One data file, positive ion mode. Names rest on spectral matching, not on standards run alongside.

Scan(Id=1, ChargeState="1+", Pepmass=171.1490, Mz=np.array([55.0545, 69.0699, 72.0444, 83.0855, 84.0444, 89.0709, 93.0699, 97.1011, 107.0855, 125.0961, 130.0080, 130.0499, 130.1589, 130.9662, 148.0183, 148.9771, 153.0910, 171.1492]), i=np.array([5, 3, 26, 10, 8, 56, 2, 6, 4, 4, 2, 16, 3, 2, 5, 8, 4, 100]), annotation=["C4H7+", "C5H9+", "C3H6NO+", "C6H11+", "C4H6NO+", "C3H9N2O+", "C7H9+", "C7H13+", "C8H11+", "C8H13O+", "", "", "", "", "", "", "", "C9H19N2O+ precursor"])
-> C9H19N2O+; most likely C9H18N2O as [M+H]+. No structure assigned. RT 332 s.
Possible structures for C9H18N2O [M+H]+ (probability): 3-Cyclohexyl-1,1-dimethylurea, CN(C)C(=O)NC1CCCCC1 (14%) | something else (86%)

Scan(Id=2, ChargeState="1+", Pepmass=345.2264, Mz=np.array([69.0699, 81.0699, 83.0854, 95.0854, 97.1011, 107.0855, 111.0804, 121.1012, 125.0960, 139.1117, 153.0909, 157.1223, 171.1014, 175.0965, 189.1121, 203.1276, 227.2004, 327.2169]), i=np.array([9, 11, 21, 9, 36, 11, 11, 13, 51, 26, 11, 8, 12, 24, 100, 30, 11, 11]), annotation=["C5H9+", "C6H9+", "C6H11+", "C7H11+", "C7H13+", "C8H11+", "C7H11O+", "C9H13+", "C8H13O+", "C9H15O+", "C9H13O2+", "C9H17O2+", "C9H15O3+", "C8H15O4+", "C9H17O4+", "C10H19O4+", "C14H27O2+", "C18H31O5+"])
-> C18H33O6+; most likely C18H32O6 as [M+H]+. No structure assigned. Class: Fatty Acyls. RT 331 s.

Scan(Id=3, ChargeState="1+", Pepmass=346.2584, Mz=np.array([58.0654, 69.0699, 81.0699, 83.0855, 91.0542, 95.0855, 99.0806, 109.1011, 119.0855, 121.1012, 123.1168, 125.0958, 226.2163, 254.2477, 265.2161, 275.2011, 293.2108, 311.2217]), i=np.array([30, 12, 26, 13, 100, 30, 12, 23, 42, 11, 11, 12, 25, 65, 33, 14, 46, 43]), annotation=["C3H8N+", "C5H9+", "C6H9+", "C6H11+", "C7H7+", "C7H11+", "C6H11O+", "C8H13+", "C9H11+", "C9H13+", "C9H15+", "C8H13O+", "C14H28NO+", "C16H32NO+", "C17H29O2+", "C18H27O2+", "C18H29O3+", "C18H31O4+"])
-> Ion formula C18H36NO5+; adduct and structure open. RT 326 s.

Scan(Id=4, ChargeState="1+", Pepmass=327.2159, Mz=np.array([55.0545, 69.0699, 81.0699, 83.0855, 93.0699, 95.0854, 97.1011, 98.9841, 107.0855, 111.0804, 125.0960, 135.1167, 139.0753, 139.1116, 153.1272, 157.0858, 175.0964, 189.1121]), i=np.array([18, 24, 17, 84, 16, 16, 28, 16, 15, 51, 37, 18, 30, 17, 18, 21, 100, 42]), annotation=["C4H7+", "C5H9+", "C6H9+", "C6H11+", "C7H9+", "C7H11+", "C7H13+", "", "C8H11+", "C7H11O+", "C8H13O+", "C10H15+", "C8H11O2+", "C9H15O+", "C10H17O+", "C8H13O3+", "C8H15O4+", "C9H17O4+"])
-> Ion formula probably C18H31O5+. RT 333 s.

Scan(Id=5, ChargeState="1+", Pepmass=317.2318, Mz=np.array([55.0545, 57.0702, 69.0699, 71.0856, 81.0699, 83.0855, 95.0855, 97.1012, 101.0597, 107.0855, 109.1011, 111.0440, 111.1168, 129.0545, 147.0651, 153.1273, 281.2113, 299.2249]), i=np.array([27, 16, 45, 15, 33, 49, 38, 75, 100, 16, 22, 66, 23, 87, 81, 24, 51, 14]), annotation=["C4H7+", "C4H9+", "C5H9+", "C5H11+", "C6H9+", "C6H11+", "C7H11+", "C7H13+", "C5H9O2+", "C8H11+", "C8H13+", "C6H7O2+", "C8H15+", "C6H9O3+", "C6H11O4+", "C10H17O+", "C17H29O3+", ""])
-> C17H33O5+; most likely C17H32O5 as [M+H]+. No structure assigned. RT 332 s.

Scan(Id=6, ChargeState="1+", Pepmass=346.3103, Mz=np.array([58.0654, 67.0543, 69.0699, 81.0698, 91.0542, 93.0698, 95.0854, 107.0854, 109.1011, 119.0855, 121.1009, 226.2163, 227.2003, 254.2476, 265.2159, 293.2108, 311.2211, 346.3100]), i=np.array([12, 3, 3, 5, 34, 4, 6, 3, 5, 9, 3, 6, 23, 20, 14, 7, 6, 100]), annotation=["C3H8N+", "C5H7+", "C5H9+", "C6H9+", "C7H7+", "C7H9+", "C7H11+", "C8H11+", "C8H13+", "C9H11+", "C9H13+", "C14H28NO+", "", "C16H32NO+", "", "", "", "C23H40NO+ precursor"])
-> C23H40NO+; most likely C23H40NO as [M]+. No structure assigned. Class: Benzene and substituted derivatives. RT 328 s.
Possible structures for C23H40NO [M]+ (probability): CC(=O)CCCCCCCCCCCC[N+](C)(C)Cc1ccccc1 (49%) | something else (51%)

Scan(Id=7, ChargeState="1+", Pepmass=283.1899, Mz=np.array([67.0543, 69.0699, 71.0855, 81.0699, 95.0855, 101.0597, 107.0855, 109.1012, 111.0440, 113.0960, 129.0546, 133.1010, 169.1222, 219.1743, 247.1692, 265.1800, 265.2162, 283.1912]), i=np.array([45, 46, 44, 99, 100, 59, 44, 68, 74, 44, 66, 54, 49, 43, 76, 73, 54, 51]), annotation=["C5H7+", "C5H9+", "C5H11+", "C6H9+", "C7H11+", "C5H9O2+", "C8H11+", "C8H13+", "C6H7O2+", "C7H13O+", "C6H9O3+", "C10H13+", "C10H17O2+", "C15H23O+", "C16H23O2+", "C16H25O3+", "", "C16H27O4+ precursor"])
-> C16H27O4+; most likely C16H26O4 as [M+H]+. No structure assigned. RT 332 s.
Possible structures for C16H26O4 [M+H]+ (probability): CCCCCC=CC=CCOC(=O)CCCCC(=O)O (in silico) (10%) | 6-(3,7-dimethylocta-2,6-dienoxy)-6-oxohexanoic acid, CC(C)=CCCC(C)=CCOC(=O)CCCCC(=O)O (6%) | something else (84%)

Scan(Id=8, ChargeState="1+", Pepmass=599.4362, Mz=np.array([57.0338, 59.0494, 99.0804, 115.0753, 117.0909, 175.1328, 233.1746]), i=np.array([7, 100, 3, 5, 40, 13, 3]), annotation=["C3H5O+", "C3H7O+", "C6H11O+", "C6H11O2+", "C6H13O2+", "C9H19O3+", "C12H25O4+"])
-> Level 2: PPG (10) | C30H62O11 | [M+H]+ | CC(O)COC(C)COC(C)COC(C)COC(C)COC(C)COC(C)COC(C)COC(C)COC(C)CO No standard was run, so an isomer is possible. RT 331 s.

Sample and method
Source given for the study: built environment
MS platform: Q Exactive
Study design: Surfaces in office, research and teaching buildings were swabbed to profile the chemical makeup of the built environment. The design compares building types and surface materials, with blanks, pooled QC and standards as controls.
Setting: teaching building
Surface location: stair_handrail
Extract: 50% ethanol
Material: metal surface swab
Method: C18 positive ESI Q Exactive Plus
Data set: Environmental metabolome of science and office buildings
Tags: built environment
